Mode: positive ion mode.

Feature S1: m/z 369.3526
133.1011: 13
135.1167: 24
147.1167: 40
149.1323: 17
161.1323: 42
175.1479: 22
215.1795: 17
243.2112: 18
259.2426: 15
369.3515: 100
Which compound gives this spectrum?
Composition C27H45+; not identified further. Likely class: Steroids and steroid derivatives. Retention 637 s.
Peak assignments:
133.1011 C10H13+
135.1167 C10H15+
147.1167 C11H15+
149.1323 C11H17+
161.1323 C12H17+
175.1479 C13H19+
215.1795 C16H23+
243.2112 C18H27+
259.2426 C19H31+
369.3515 C27H45+ (precursor)

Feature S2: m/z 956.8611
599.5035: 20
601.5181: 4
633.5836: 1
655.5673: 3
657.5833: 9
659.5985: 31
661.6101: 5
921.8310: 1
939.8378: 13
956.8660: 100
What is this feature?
[M+NH4]+ of TG 58:4, C61H110O6 (rule-based lipid annotation). Retention 654 s.
Peak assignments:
599.5035 C39H67O4+
601.5181 C39H69O4+
633.5836 C41H77O4+
655.5673 C43H75O4+
657.5833 C43H77O4+
659.5985 C43H79O4+
661.6101 C43H81O4+
921.8310 C61H109O5+ loss of H2O + NH3
939.8378 C61H111O6+ loss of NH3
956.8660 C61H114NO6+ (precursor)

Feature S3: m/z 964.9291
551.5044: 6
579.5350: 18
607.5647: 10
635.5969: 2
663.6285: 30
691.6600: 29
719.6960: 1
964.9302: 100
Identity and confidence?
[M+NH4]+ of TG 58:0, C61H118O6 (rule-based lipid annotation). Retention 707 s.
Peak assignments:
551.5044 C35H67O4+
579.5350 C37H71O4+
607.5647 C39H75O4+
635.5969 C41H79O4+
663.6285 C43H83O4+
691.6600 C45H87O4+
964.9302 C61H122NO6+ (precursor)

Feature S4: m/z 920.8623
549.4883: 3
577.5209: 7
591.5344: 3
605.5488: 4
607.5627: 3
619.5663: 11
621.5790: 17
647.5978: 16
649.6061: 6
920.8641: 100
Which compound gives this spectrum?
triacylglycerol; TG 55:1; C58H110O6; [M+NH4]+. Retention 671 s.
Peak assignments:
549.4883 C35H65O4+
577.5209 C37H69O4+
591.5344 C38H71O4+
605.5488 C39H73O4+
607.5627 C39H75O4+
619.5663 C40H75O4+
621.5790 C40H77O4+
647.5978 C42H79O4+
920.8641 C58H114NO6+ (precursor)

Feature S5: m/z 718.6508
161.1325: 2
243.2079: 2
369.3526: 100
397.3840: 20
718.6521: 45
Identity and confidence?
cholesteryl ester; CE 22:4; C49H80O2; [M+NH4]+. Double-bond position and branching are not determined. Retention 650 s.
Peak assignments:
369.3526 C27H45+
397.3840 C29H49+
718.6521 C49H84NO2+ (precursor)

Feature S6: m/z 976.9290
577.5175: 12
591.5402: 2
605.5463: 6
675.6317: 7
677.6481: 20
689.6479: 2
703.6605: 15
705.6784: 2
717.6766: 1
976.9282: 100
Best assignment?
[M+NH4]+ of TG 59:1, C62H118O6 (rule-based lipid annotation). Retention 702 s.
Peak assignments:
577.5175 C37H69O4+
605.5463 C39H73O4+
675.6317 C44H83O4+
689.6479 C45H85O4+
703.6605 C46H87O4+
705.6784 C46H89O4+
717.6766 C47H89O4+
976.9282 C62H122NO6+ (precursor)

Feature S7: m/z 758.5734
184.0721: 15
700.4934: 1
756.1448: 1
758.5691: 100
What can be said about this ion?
Likely formula C42H80NO8P ([M+H]+, ion C42H81NO8P+). Likely class: Glycerophospholipids. Retention 721 s.
Peak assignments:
184.0721 C5H15NO4P+
758.5691 C42H81NO8P+ (precursor)

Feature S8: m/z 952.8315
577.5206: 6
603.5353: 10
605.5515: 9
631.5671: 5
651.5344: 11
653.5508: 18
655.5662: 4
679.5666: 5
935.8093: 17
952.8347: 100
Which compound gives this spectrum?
Composition C61H110NO6+; not identified further. Likely class: Glycerolipids. Retention 634 s.
Peak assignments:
603.5353 C39H71O4+
605.5515 C39H73O4+
631.5671 C41H75O4+
651.5344 C43H71O4+
653.5508 C43H73O4+
655.5662 C43H75O4+
679.5666 C45H75O4+
935.8093 C61H107O6+ loss of NH3
952.8347 C61H110NO6+ (precursor)

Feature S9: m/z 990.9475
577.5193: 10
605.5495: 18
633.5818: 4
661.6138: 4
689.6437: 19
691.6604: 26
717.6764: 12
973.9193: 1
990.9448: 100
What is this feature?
triacylglycerol; TG 60:1; C63H120O6; [M+NH4]+. Sum composition; the individual chains are not resolved. Retention 710 s.
Peak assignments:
577.5193 C37H69O4+
605.5495 C39H73O4+
633.5818 C41H77O4+
661.6138 C43H81O4+
689.6437 C45H85O4+
691.6604 C45H87O4+
717.6764 C47H89O4+
990.9448 C63H124NO6+ (precursor)

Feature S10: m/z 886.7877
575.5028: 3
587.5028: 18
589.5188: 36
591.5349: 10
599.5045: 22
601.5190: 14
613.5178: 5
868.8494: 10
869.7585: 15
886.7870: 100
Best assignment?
triacylglycerol; TG 53:4; C56H100O6; [M+NH4]+. Retention 620 s.
Peak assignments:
575.5028 C37H67O4+
587.5028 C38H67O4+
589.5188 C38H69O4+
591.5349 C38H71O4+
599.5045 C39H67O4+
601.5190 C39H69O4+
613.5178 C40H69O4+
869.7585 C56H101O6+ loss of NH3
886.7870 C56H104NO6+ (precursor)

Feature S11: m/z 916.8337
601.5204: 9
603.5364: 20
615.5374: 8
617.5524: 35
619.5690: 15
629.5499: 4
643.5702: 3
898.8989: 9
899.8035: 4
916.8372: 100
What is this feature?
[M+NH4]+ of TG 55:3, C58H106O6 (rule-based lipid annotation). Sum composition; the individual chains are not resolved. Retention 645 s.
Peak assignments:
601.5204 C39H69O4+
603.5364 C39H71O4+
615.5374 C40H71O4+
617.5524 C40H73O4+
619.5690 C40H75O4+
629.5499 C41H73O4+
899.8035 C58H107O6+ loss of NH3
916.8372 C58H110NO6+ (precursor)

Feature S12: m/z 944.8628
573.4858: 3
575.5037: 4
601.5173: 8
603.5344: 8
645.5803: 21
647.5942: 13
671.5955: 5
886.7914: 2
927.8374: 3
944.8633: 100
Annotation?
Level 3: TG 57:3 | C60H110O6 | [M+NH4]+. Retention 660 s.
Peak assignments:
573.4858 C37H65O4+
575.5037 C37H67O4+
601.5173 C39H69O4+
603.5344 C39H71O4+
645.5803 C42H77O4+
647.5942 C42H79O4+
671.5955 C44H79O4+
886.7914 C57H106O6+•
927.8374 C60H111O6+ loss of NH3
944.8633 C60H114NO6+ (precursor)

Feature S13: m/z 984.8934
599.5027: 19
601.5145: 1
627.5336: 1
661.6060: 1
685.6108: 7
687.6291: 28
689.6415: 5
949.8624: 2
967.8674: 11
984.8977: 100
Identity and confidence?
Lipid: TG 60:4 (C63H114O6, [M+NH4]+). Retention 669 s.
Peak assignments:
599.5027 C39H67O4+
601.5145 C39H69O4+
685.6108 C45H81O4+
687.6291 C45H83O4+
689.6415 C45H85O4+
949.8624 C63H113O5+ loss of H2O + NH3
967.8674 C63H115O6+ loss of NH3
984.8977 C63H118NO6+ (precursor)

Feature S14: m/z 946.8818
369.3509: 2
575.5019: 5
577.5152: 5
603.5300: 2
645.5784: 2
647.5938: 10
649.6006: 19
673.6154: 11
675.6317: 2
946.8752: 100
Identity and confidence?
Composition C60H116NO6+; not identified further. Likely class: Glycerolipids. Retention 674 s.
Peak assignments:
369.3509 C27H45+
575.5019 C37H67O4+
577.5152 C37H69O4+
603.5300 C39H71O4+
645.5784 C42H77O4+
647.5938 C42H79O4+
673.6154 C44H81O4+
675.6317 C44H83O4+
946.8752 C60H116NO6+ (precursor)

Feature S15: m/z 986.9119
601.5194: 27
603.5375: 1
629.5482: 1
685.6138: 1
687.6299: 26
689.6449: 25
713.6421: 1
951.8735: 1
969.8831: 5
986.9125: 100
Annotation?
Level 3: TG 60:3 | C63H116O6 | [M+NH4]+. Retention 681 s.
Peak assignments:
601.5194 C39H69O4+
687.6299 C45H83O4+
689.6449 C45H85O4+
969.8831 C63H117O6+ loss of NH3
986.9125 C63H120NO6+ (precursor)

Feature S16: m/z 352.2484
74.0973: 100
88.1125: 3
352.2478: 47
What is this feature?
Composition C20H34NO4+; not identified further. Retention 743 s.
Peak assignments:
74.0973 C4H12N+
352.2478 C20H34NO4+ (precursor)

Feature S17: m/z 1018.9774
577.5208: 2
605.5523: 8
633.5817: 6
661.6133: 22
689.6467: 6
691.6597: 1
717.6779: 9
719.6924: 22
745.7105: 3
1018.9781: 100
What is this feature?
Lipid: TG 62:1 (C65H124O6, [M+NH4]+). Retention 728 s.
Peak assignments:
577.5208 C37H69O4+
605.5523 C39H73O4+
633.5817 C41H77O4+
661.6133 C43H81O4+
689.6467 C45H85O4+
717.6779 C47H89O4+
719.6924 C47H91O4+
745.7105 C49H93O4+
1018.9781 C65H128NO6+ (precursor)

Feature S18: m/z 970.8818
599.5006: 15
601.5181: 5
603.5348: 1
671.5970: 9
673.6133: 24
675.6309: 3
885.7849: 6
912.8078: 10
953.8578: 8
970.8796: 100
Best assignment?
Level 3: TG 59:4 | C62H112O6 | [M+NH4]+. Sum composition; the individual chains are not resolved. Retention 662 s.
Peak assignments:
599.5006 C39H67O4+
601.5181 C39H69O4+
603.5348 C39H71O4+
671.5970 C44H79O4+
673.6133 C44H81O4+
675.6309 C44H83O4+
885.7849 C57H105O6+ loss of C5H11N
912.8078 C59H108O6+•
953.8578 C62H113O6+ loss of NH3
970.8796 C62H116NO6+ (precursor)

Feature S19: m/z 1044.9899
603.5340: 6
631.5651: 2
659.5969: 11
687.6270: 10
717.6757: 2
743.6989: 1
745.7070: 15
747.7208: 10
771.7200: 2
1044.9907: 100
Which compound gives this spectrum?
Tentative composition C67H130NO6+. Retention 731 s.
Peak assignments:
603.5340 C39H71O4+
631.5651 C41H75O4+
659.5969 C43H79O4+
687.6270 C45H83O4+
717.6757 C47H89O4+
745.7070 C49H93O4+
747.7208 C49H95O4+
771.7200 C51H95O4+
1044.9907 C67H130NO6+ (precursor)

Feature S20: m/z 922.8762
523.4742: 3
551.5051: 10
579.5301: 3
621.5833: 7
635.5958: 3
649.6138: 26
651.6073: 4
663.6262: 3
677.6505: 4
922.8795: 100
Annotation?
Lipid: TG 55:0 (C58H112O6, [M+NH4]+). Sum composition; the individual chains are not resolved. Retention 684 s.
Peak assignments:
523.4742 C33H63O4+
551.5051 C35H67O4+
579.5301 C37H71O4+
621.5833 C40H77O4+
635.5958 C41H79O4+
649.6138 C42H81O4+
663.6262 C43H83O4+
922.8795 C58H116NO6+ (precursor)

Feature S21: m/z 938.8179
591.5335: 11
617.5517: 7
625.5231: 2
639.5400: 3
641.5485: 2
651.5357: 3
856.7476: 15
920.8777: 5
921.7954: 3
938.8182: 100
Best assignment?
Composition C60H108NO6+; not identified further. Likely class: Glycerolipids. Retention 631 s.
Peak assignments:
591.5335 C38H71O4+
617.5517 C40H73O4+
641.5485 C42H73O4+
651.5357 C43H71O4+
856.7476 C58H98NO3+ loss of C2H10O3
921.7954 C60H105O6+ loss of NH3
938.8182 C60H108NO6+ (precursor)

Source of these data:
Run type: pooled QC
Method: QTOF positive mode
Study: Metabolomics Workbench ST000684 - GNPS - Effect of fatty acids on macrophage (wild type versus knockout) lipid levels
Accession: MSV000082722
